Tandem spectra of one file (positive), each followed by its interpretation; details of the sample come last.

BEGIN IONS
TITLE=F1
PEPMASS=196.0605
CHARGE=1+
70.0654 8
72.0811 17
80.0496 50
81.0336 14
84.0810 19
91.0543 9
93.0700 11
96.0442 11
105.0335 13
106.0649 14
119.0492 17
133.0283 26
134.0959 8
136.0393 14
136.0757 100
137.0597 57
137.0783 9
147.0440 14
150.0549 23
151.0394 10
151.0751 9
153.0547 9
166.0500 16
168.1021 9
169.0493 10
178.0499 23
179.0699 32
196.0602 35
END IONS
C9H10NO4+; most likely C9H9NO4 as [M+H]+. No structure assigned. Eluted at 41 s.
Peak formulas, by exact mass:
  80.0496 = C5H6N+
  81.0336 = C5H5O+
  91.0543 = C7H7+
  93.0700 = C7H9+
  96.0442 = C5H6NO+
  105.0335 = C7H5O+ loss of C2H5NO3
  106.0649 = C7H8N+ loss of C2H2O4
  119.0492 = C8H7O+ loss of CH3NO3
  133.0283 = C8H5O2+ loss of CH5NO2
  136.0393 = C7H6NO2+ loss of C2H4O2
  137.0597 = C8H9O2+ loss of CHNO2
  150.0549 = C8H8NO2+ loss of CH2O2
  151.0394 = C8H7O3+ loss of CH3NO
  153.0547 = C8H9O3+ loss of HNCO
  166.0500 = C8H8NO3+ loss of CH2O
  169.0493 = C8H9O4+ loss of HCN
  178.0499 = C9H8NO3+ loss of H2O
  196.0602 = C9H10NO4+ precursor
Chance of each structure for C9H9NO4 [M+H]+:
  Dopaquinone, NC(CC1=CC(=O)C(=O)C=C1)C(=O)O 0.11
  other 0.89

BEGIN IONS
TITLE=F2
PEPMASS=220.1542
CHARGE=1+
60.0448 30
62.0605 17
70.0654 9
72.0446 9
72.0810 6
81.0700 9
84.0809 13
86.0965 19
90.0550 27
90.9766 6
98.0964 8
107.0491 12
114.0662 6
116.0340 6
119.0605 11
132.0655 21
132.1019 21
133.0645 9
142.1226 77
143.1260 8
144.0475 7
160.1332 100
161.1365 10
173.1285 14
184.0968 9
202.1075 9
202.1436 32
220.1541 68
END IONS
Ion formula C10H22NO4+; adduct and structure open. Eluted at 45 s.
Peak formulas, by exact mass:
  60.0448 = C2H6NO+
  62.0605 = C2H8NO+
  70.0654 = C4H8N+
  72.0446 = C3H6NO+
  72.0810 = C4H10N+
  81.0700 = C6H9+
  84.0809 = C5H10N+
  86.0965 = C5H12N+
  90.0550 = C3H8NO2+
  98.0964 = C6H12N+
  107.0491 = C7H7O+
  116.0340 = C4H6NO3+
  132.0655 = C5H10NO3+ loss of C5H12O
  132.1019 = C6H14NO2+ loss of C4H8O2
  142.1226 = C8H16NO+ loss of C2H6O3
  160.1332 = C8H18NO2+ loss of C2H4O2
  202.1436 = C10H20NO3+ loss of H2O
  220.1541 = C10H22NO4+ precursor

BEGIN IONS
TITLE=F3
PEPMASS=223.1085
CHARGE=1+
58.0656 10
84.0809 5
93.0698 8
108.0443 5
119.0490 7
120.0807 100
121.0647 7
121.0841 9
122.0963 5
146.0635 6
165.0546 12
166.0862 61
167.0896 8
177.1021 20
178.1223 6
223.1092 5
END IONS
C11H15N2O3+; most likely C11H14N2O3 as [M+H]+. No structure assigned. Eluted at 57 s.
Peak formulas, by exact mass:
  58.0656 = C3H8N+
  84.0809 = C5H10N+
  93.0698 = C7H9+
  108.0443 = C6H6NO+
  119.0490 = C8H7O+
  120.0807 = C8H10N+
  121.0647 = C8H9O+
  122.0963 = C8H12N+
  165.0546 = C9H9O3+ loss of C2H6N2
  166.0862 = C9H12NO2+ loss of C2H3NO
  177.1021 = C10H13N2O+ loss of CH2O2
  223.1092 = C11H15N2O3+ precursor
Chance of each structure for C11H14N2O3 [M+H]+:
  Glycyl-phenylalanine, NCC(=O)NC(Cc1ccccc1)C(=O)O 0.11
  other 0.89

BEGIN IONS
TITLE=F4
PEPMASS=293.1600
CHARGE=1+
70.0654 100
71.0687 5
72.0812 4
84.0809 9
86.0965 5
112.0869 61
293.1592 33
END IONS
Best ion formula, uncertain: C14H21N4O3+. Eluted at 59 s.
Peak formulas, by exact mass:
  70.0654 = C4H8N+
  72.0812 = C4H10N+
  84.0809 = C5H10N+
  86.0965 = C5H12N+
  112.0869 = C5H10N3+
  293.1592 = C14H21N4O3+ precursor

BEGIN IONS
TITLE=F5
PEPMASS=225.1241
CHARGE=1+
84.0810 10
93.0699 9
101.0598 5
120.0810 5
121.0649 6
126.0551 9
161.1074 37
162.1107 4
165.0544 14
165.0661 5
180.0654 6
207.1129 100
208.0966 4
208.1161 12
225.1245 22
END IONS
C11H17N2O3+; most likely C11H16N2O3 as [M+H]+. No structure assigned. Eluted at 60 s.
Peak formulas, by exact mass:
  84.0810 = C5H10N+
  93.0699 = C7H9+
  101.0598 = C5H9O2+
  120.0810 = C8H10N+
  121.0649 = C8H9O+
  126.0551 = C6H8NO2+ loss of C5H9NO
  161.1074 = C10H13N2+ loss of CH2O2 + H2O
  165.0544 = C9H9O3+ loss of C2H8N2
  165.0661 = C8H9N2O2+ loss of C3H8O
  180.0654 = C9H10NO3+ loss of C2H7N
  207.1129 = C11H15N2O2+ loss of H2O
  208.0966 = C11H14NO3+ loss of NH3
  225.1245 = C11H17N2O3+ precursor

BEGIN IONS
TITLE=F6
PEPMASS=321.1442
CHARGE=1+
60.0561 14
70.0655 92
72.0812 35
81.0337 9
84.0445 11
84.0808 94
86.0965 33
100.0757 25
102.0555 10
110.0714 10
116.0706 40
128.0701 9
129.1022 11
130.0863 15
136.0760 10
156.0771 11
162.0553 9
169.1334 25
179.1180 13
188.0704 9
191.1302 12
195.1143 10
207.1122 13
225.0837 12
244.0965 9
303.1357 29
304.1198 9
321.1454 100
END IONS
Formula C16H20N2O5 ([M+H]+), rings plus double bonds: 8. No structure assigned. Eluted at 65 s.
Peak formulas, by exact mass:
  70.0655 = C4H8N+
  72.0812 = C4H10N+
  81.0337 = C5H5O+
  84.0445 = C4H6NO+
  84.0808 = C5H10N+
  86.0965 = C5H12N+
  100.0757 = C5H10NO+
  102.0555 = C4H8NO2+
  116.0706 = C5H10NO2+
  128.0701 = C6H10NO2+
  129.1022 = C6H13N2O+
  130.0863 = C6H12NO2+
  136.0760 = C8H10NO+
  162.0553 = C9H8NO2+
  169.1334 = C9H17N2O+
  179.1180 = C10H15N2O+
  188.0704 = C11H10NO2+
  191.1302 = C12H17NO+•
  207.1122 = C11H15N2O2+
  244.0965 = C14H14NO3+ loss of C2H7NO2
  303.1357 = C16H19N2O4+ loss of H2O
  321.1454 = C16H21N2O5+ precursor

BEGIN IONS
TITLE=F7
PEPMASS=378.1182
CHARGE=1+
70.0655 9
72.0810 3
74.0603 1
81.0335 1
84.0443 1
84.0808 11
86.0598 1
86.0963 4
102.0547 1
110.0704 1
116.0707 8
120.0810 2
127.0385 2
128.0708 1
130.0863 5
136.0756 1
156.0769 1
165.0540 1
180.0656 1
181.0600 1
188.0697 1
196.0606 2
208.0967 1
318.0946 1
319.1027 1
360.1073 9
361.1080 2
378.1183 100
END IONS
Formula only (level 4): ion C18H20NO8+; adduct uncertain. Eluted at 78 s.
Peak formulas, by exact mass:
  70.0655 = C4H8N+
  72.0810 = C4H10N+
  74.0603 = C3H8NO+
  81.0335 = C5H5O+
  84.0443 = C4H6NO+
  84.0808 = C5H10N+
  86.0598 = C4H8NO+
  86.0963 = C5H12N+
  102.0547 = C4H8NO2+
  116.0707 = C5H10NO2+
  120.0810 = C8H10N+
  127.0385 = C6H7O3+
  128.0708 = C6H10NO2+
  130.0863 = C6H12NO2+
  136.0756 = C8H10NO+
  165.0540 = C9H9O3+
  180.0656 = C9H10NO3+
  188.0697 = C11H10NO2+
  196.0606 = C9H10NO4+
  208.0967 = C11H14NO3+
  360.1073 = C18H18NO7+ loss of H2O
  378.1183 = C18H20NO8+ precursor

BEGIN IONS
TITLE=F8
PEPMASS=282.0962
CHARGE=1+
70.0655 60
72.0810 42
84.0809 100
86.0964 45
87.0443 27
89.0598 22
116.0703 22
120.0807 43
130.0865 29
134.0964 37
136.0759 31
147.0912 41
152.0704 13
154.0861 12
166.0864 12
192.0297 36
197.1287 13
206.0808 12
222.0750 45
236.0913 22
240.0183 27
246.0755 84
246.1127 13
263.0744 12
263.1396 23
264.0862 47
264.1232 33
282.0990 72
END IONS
Best ion formula, uncertain: C13H16NO6+. Eluted at 82 s.
Peak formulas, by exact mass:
  70.0655 = C4H8N+
  72.0810 = C4H10N+
  84.0809 = C5H10N+
  86.0964 = C5H12N+
  87.0443 = C4H7O2+
  89.0598 = C4H9O2+
  116.0703 = C5H10NO2+
  120.0807 = C8H10N+
  130.0865 = C6H12NO2+
  134.0964 = C9H12N+
  136.0759 = C8H10NO+
  152.0704 = C8H10NO2+
  154.0861 = C8H12NO2+
  166.0864 = C9H12NO2+
  192.0297 = C9H6NO4+ loss of C4H10O2
  206.0808 = C11H12NO3+ loss of C2H4O3
  222.0750 = C11H12NO4+ loss of C2H4O2
  236.0913 = C12H14NO4+ loss of CH2O2
  246.0755 = C13H12NO4+ loss of 2 H2O
  264.0862 = C13H14NO5+ loss of H2O
  282.0990 = C13H16NO6+ precursor

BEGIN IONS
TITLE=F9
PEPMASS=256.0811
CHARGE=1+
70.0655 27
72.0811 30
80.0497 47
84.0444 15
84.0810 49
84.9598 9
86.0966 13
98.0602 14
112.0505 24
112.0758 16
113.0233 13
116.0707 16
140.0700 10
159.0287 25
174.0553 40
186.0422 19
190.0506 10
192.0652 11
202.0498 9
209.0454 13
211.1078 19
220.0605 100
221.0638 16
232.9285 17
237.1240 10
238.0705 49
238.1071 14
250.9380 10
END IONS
Ion formula C11H14NO6+; adduct and structure open. Eluted at 82 s.
Peak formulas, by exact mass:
  70.0655 = C4H8N+
  72.0811 = C4H10N+
  80.0497 = C5H6N+
  84.0444 = C4H6NO+
  84.0810 = C5H10N+
  98.0602 = C5H8NO+
  112.0758 = C6H10NO+
  113.0233 = C5H5O3+
  116.0707 = C5H10NO2+
  140.0700 = C7H10NO2+
  159.0287 = C6H7O5+ loss of C5H7NO
  174.0553 = C10H8NO2+ loss of CH6O4
  190.0506 = C10H8NO3+ loss of CH6O3
  192.0652 = C10H10NO3+ loss of CH2O2 + H2O
  202.0498 = C11H8NO3+ loss of 3 H2O
  209.0454 = C10H9O5+ loss of CH5NO
  220.0605 = C11H10NO4+ loss of 2 H2O
  238.0705 = C11H12NO5+ loss of H2O

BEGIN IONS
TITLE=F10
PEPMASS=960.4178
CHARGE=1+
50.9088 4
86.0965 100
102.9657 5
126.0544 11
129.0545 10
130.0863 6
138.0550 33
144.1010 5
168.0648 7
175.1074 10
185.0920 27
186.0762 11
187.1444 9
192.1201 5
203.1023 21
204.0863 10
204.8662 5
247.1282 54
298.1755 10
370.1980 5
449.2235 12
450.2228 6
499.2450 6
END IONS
No annotation. Eluted at 85 s.

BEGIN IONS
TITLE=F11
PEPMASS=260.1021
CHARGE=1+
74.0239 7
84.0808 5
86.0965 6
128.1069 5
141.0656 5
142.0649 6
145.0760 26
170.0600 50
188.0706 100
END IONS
Ion formula C13H14N3O3+; adduct and structure open. Likely class: Carboxylic acids and derivatives. Eluted at 91 s.
Peak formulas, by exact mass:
  74.0239 = C2H4NO2+
  84.0808 = C5H10N+
  141.0656 = C6H9N2O2+
  142.0649 = C10H8N+
  145.0760 = C9H9N2+
  170.0600 = C11H8NO+ loss of C2H6N2O2
  188.0706 = C11H10NO2+ loss of C2H4N2O

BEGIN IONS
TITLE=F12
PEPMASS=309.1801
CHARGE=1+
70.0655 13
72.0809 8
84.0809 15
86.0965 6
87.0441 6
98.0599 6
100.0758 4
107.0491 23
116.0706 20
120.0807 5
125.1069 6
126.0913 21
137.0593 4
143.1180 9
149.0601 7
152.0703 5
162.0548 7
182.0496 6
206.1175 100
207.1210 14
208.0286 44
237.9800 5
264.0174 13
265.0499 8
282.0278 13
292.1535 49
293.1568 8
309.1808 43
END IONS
Ion formula C16H25N2O4+; adduct and structure open. Eluted at 94 s.
Peak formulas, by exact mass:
  70.0655 = C4H8N+
  72.0809 = C4H10N+
  84.0809 = C5H10N+
  86.0965 = C5H12N+
  87.0441 = C4H7O2+
  98.0599 = C5H8NO+
  100.0758 = C5H10NO+
  107.0491 = C7H7O+
  116.0706 = C5H10NO2+
  120.0807 = C8H10N+
  125.1069 = C7H13N2+
  126.0913 = C7H12NO+
  137.0593 = C8H9O2+
  143.1180 = C7H15N2O+
  149.0601 = C9H9O2+
  152.0703 = C8H10NO2+
  162.0548 = C9H8NO2+
  206.1175 = C12H16NO2+
  292.1535 = C16H22NO4+ loss of NH3
  309.1808 = C16H25N2O4+ precursor
Chance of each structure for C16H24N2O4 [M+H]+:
  NCCCN(CCCC(=O)O)C(=O)CCc1ccc(O)cc1 (in silico) 0.14
  other 0.86

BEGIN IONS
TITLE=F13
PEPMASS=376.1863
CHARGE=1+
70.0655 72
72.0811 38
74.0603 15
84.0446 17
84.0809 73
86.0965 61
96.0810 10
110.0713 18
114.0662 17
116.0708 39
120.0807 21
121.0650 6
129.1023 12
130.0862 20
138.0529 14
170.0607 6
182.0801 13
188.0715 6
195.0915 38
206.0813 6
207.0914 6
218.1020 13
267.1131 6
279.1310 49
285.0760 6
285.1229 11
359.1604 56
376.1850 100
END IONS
Ion formula C19H26N3O5+; adduct and structure open. Eluted at 108 s.
Peak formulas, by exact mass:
  70.0655 = C4H8N+
  72.0811 = C4H10N+
  74.0603 = C3H8NO+
  84.0446 = C4H6NO+
  84.0809 = C5H10N+
  86.0965 = C5H12N+
  96.0810 = C6H10N+
  110.0713 = C5H8N3+
  114.0662 = C4H8N3O+
  116.0708 = C5H10NO2+
  120.0807 = C8H10N+
  121.0650 = C8H9O+
  129.1023 = C6H13N2O+
  130.0862 = C6H12NO2+
  170.0607 = C11H8NO+
  182.0801 = C9H12NO3+
  188.0715 = C11H10NO2+
  195.0915 = C13H11N2+
  206.0813 = C11H12NO3+
  218.1020 = C9H16NO5+
  267.1131 = C16H15N2O2+
  285.1229 = C16H17N2O3+ loss of C3H9NO2
  359.1604 = C19H23N2O5+ loss of NH3
  376.1850 = C19H26N3O5+ precursor

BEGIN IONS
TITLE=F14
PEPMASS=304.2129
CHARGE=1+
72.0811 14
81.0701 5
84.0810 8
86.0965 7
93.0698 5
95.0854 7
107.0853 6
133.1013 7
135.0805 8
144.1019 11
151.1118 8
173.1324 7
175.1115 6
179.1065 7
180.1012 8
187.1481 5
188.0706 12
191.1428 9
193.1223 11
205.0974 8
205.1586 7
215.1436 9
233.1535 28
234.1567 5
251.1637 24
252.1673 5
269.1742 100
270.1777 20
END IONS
C15H30NO5+; most likely C15H26O5 as [M+NH4]+. No structure assigned. Eluted at 117 s.
Peak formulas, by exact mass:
  81.0701 = C6H9+
  93.0698 = C7H9+
  95.0854 = C7H11+
  107.0853 = C8H11+
  135.0805 = C9H11O+
  151.1118 = C10H15O+
  173.1324 = C13H17+
  175.1115 = C12H15O+
  187.1481 = C14H19+
  191.1428 = C13H19O+
  193.1223 = C12H17O2+
  205.1586 = C14H21O+ loss of CH9NO4
  215.1436 = C15H19O+ loss of H11NO4
  233.1535 = C15H21O2+ loss of H9NO3
  251.1637 = C15H23O3+ loss of 2 H2O + NH3
  269.1742 = C15H25O4+ loss of H2O + NH3

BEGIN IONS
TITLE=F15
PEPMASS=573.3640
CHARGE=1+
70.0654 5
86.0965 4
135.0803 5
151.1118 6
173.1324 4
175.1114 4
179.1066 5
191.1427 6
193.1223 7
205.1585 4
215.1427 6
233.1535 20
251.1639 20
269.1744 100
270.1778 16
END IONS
Ion formula C30H53O10+; adduct and structure open. Eluted at 118 s.
Peak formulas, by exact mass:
  135.0803 = C9H11O+
  151.1118 = C10H15O+
  173.1324 = C13H17+
  175.1114 = C12H15O+
  179.1066 = C11H15O2+
  191.1427 = C13H19O+
  193.1223 = C12H17O2+
  205.1585 = C14H21O+
  215.1427 = C15H19O+
  233.1535 = C15H21O2+
  251.1639 = C15H23O3+
  269.1744 = C15H25O4+

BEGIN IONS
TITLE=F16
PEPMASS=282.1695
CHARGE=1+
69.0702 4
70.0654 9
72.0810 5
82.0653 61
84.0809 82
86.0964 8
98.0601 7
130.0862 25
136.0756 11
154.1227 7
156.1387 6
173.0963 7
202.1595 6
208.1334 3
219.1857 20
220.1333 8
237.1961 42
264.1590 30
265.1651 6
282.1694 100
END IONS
Ion formula C15H24NO4+; adduct and structure open. Eluted at 126 s.
Peak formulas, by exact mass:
  69.0702 = C5H9+
  70.0654 = C4H8N+
  72.0810 = C4H10N+
  82.0653 = C5H8N+
  84.0809 = C5H10N+
  86.0964 = C5H12N+
  98.0601 = C5H8NO+
  130.0862 = C6H12NO2+
  136.0756 = C8H10NO+
  154.1227 = C9H16NO+
  156.1387 = C9H18NO+
  173.0963 = C12H13O+
  202.1595 = C14H20N+ loss of CH4O4
  208.1334 = C12H18NO2+ loss of C3H6O2
  220.1333 = C13H18NO2+ loss of C2H6O2
  264.1590 = C15H22NO3+ loss of H2O
  282.1694 = C15H24NO4+ precursor

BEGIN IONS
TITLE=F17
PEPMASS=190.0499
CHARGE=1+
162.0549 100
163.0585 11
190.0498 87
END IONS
C10H8NO3+; most likely C10H7NO3 as [M+H]+. No structure assigned. Eluted at 156 s.
Peak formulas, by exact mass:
  162.0549 = C9H8NO2+ loss of CO
  190.0498 = C10H8NO3+ precursor
Chance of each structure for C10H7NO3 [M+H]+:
  Kynurenic acid, O=C(O)c1cc(=O)c2ccccc2[nH]1 0.41
  8-hydroxy-2-quinolinecarboxylic acid, O=C(O)c1ccc2cccc(O)c2n1 0.07
  other 0.52

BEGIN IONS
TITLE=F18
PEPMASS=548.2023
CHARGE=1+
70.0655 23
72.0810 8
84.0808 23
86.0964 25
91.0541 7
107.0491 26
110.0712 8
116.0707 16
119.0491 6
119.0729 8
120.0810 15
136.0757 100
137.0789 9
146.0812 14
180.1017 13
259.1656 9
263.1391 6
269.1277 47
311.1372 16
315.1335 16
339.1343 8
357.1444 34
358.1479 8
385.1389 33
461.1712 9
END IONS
C29H30N3O8+; most likely C29H29N3O8 as [M+H]+. No structure assigned. Likely class: Carboxylic acids and derivatives. Eluted at 160 s.
Peak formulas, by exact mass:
  70.0655 = C4H8N+
  72.0810 = C4H10N+
  84.0808 = C5H10N+
  86.0964 = C5H12N+
  91.0541 = C7H7+
  107.0491 = C7H7O+
  110.0712 = C5H8N3+
  116.0707 = C5H10NO2+
  119.0491 = C8H7O+
  120.0810 = C8H10N+
  136.0757 = C8H10NO+
  146.0812 = C6H12NO3+
  180.1017 = C10H14NO2+
  263.1391 = C14H19N2O3+
  269.1277 = C16H17N2O2+
  311.1372 = C18H19N2O3+
  315.1335 = C17H19N2O4+
  339.1343 = C19H19N2O4+
  357.1444 = C19H21N2O5+
  385.1389 = C20H21N2O6+
  461.1712 = C26H25N2O6+ loss of C3H5NO2
Chance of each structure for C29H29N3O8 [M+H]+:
  CC(=O)NC1Cc2cccc(c2)Oc2cc(ccc2O)CC(C(=O)O)NC(=O)C(Cc2ccc(O)cc2)NC1=O 0.36
  CC(=O)NC1Cc2ccc(cc2)Oc2cc(ccc2O)CC(C(=O)O)N=C(O)C(Cc2ccc(O)cc2)N=C1O 0.20
  other 0.44

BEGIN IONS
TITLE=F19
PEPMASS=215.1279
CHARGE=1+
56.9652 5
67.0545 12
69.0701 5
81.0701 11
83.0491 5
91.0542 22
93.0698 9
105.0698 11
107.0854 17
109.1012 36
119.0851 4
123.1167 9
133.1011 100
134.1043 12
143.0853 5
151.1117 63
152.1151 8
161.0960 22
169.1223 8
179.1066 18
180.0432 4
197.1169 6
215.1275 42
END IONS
Ion formula C11H19O4+; adduct and structure open. Eluted at 160 s.
Peak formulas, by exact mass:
  67.0545 = C5H7+
  69.0701 = C5H9+
  81.0701 = C6H9+
  83.0491 = C5H7O+
  91.0542 = C7H7+
  93.0698 = C7H9+
  105.0698 = C8H9+
  107.0854 = C8H11+
  109.1012 = C8H13+
  119.0851 = C9H11+ loss of C2H8O4
  123.1167 = C9H15+ loss of C2H4O4
  143.0853 = C11H11+ loss of H8O4
  151.1117 = C10H15O+ loss of CH2O2 + H2O
  161.0960 = C11H13O+ loss of 3 H2O
  169.1223 = C10H17O2+ loss of CH2O2
  179.1066 = C11H15O2+ loss of 2 H2O
  197.1169 = C11H17O3+ loss of H2O
  215.1275 = C11H19O4+ precursor

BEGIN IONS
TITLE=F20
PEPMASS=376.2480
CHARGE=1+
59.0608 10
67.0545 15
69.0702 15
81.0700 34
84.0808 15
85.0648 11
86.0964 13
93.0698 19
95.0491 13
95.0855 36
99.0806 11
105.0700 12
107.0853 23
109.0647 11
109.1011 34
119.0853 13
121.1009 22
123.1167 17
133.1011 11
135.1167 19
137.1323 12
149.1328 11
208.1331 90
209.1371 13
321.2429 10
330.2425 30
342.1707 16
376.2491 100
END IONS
Ion formula C22H34NO4+; adduct and structure open. Eluted at 177 s.
Peak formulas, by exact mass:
  67.0545 = C5H7+
  69.0702 = C5H9+
  81.0700 = C6H9+
  84.0808 = C5H10N+
  85.0648 = C5H9O+
  86.0964 = C5H12N+
  93.0698 = C7H9+
  95.0491 = C6H7O+
  95.0855 = C7H11+
  99.0806 = C6H11O+
  105.0700 = C8H9+
  107.0853 = C8H11+
  109.0647 = C7H9O+
  109.1011 = C8H13+
  119.0853 = C9H11+
  123.1167 = C9H15+
  135.1167 = C10H15+
  137.1323 = C10H17+
  149.1328 = C11H17+
  208.1331 = C12H18NO2+
  321.2429 = C20H33O3+ loss of C2HNO
  330.2425 = C21H32NO2+ loss of CH2O2
  376.2491 = C22H34NO4+ precursor

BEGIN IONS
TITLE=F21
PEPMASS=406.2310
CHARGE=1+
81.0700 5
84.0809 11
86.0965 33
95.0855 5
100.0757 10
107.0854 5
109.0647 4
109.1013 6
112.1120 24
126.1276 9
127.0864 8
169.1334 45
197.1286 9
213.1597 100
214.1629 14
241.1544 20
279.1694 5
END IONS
C21H32N3O5+; most likely C21H31N3O5 as [M+H]+. No structure assigned. Eluted at 177 s.
Peak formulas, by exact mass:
  81.0700 = C6H9+
  84.0809 = C5H10N+
  86.0965 = C5H12N+
  95.0855 = C7H11+
  100.0757 = C5H10NO+
  107.0854 = C8H11+
  109.0647 = C7H9O+
  109.1013 = C8H13+
  112.1120 = C7H14N+
  126.1276 = C8H16N+
  127.0864 = C6H11N2O+
  169.1334 = C9H17N2O+
  197.1286 = C10H17N2O2+
  213.1597 = C11H21N2O2+
  241.1544 = C12H21N2O3+
  279.1694 = C15H23N2O3+

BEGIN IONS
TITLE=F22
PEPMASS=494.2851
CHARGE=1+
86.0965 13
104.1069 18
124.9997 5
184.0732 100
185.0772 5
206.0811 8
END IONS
C23H45NO8P+; most likely C23H44NO8P as [M+H]+. No structure assigned. Likely class: Glycerophospholipids. Eluted at 180 s.
Peak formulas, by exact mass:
  86.0965 = C5H12N+
  104.1069 = C5H14NO+
  124.9997 = C2H6O4P+
  184.0732 = C5H15NO4P+
  206.0811 = C11H12NO3+

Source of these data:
Organism: Mus musculus
Instrument: Q Exactive
Preparation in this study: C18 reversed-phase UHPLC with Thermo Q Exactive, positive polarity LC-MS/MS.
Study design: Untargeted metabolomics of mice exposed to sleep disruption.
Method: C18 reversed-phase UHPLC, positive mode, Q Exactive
Treatment: sleep disruption (group not specified)
Strain: C57BL/6N
Data set: ONR MouseStudy
